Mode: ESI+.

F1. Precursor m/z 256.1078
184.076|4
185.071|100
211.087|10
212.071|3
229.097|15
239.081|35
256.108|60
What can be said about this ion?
Ion formula C14H14N3O2+; adduct and structure open. RT 5.1 min.
Annotated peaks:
- 256.108: C14H14N3O2+ (precursor)
- 239.081: C14H11N2O2+
- 229.097: C13H13N2O2+
- 211.087: C13H11N2O+
- 185.071: C11H9N2O+
- 184.076: C12H10NO+
Chance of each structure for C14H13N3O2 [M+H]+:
- CC1=CC2(Nc3cccc(C)c3O2)C(C#N)=C(N)O1 (0.21)
- CC1=CC2(Nc3cc(C)ccc3O2)C(C#N)=C(N)O1 (0.04)
- CC1CC2(C(=O)Nc3ccccc32)C(C#N)=C(N)O1 (0.04)
- something else (0.71)

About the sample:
Source: Caenorhabditis elegans
MS platform: Q Exactive HF
Genotype: wild type
Material: worm body (endo-metabolome)
Strain: N2 (wild type)
Method: positive mode, MS2 top10
Data set: Serotonin biosynthesis and metabolism in C. elegans
Repository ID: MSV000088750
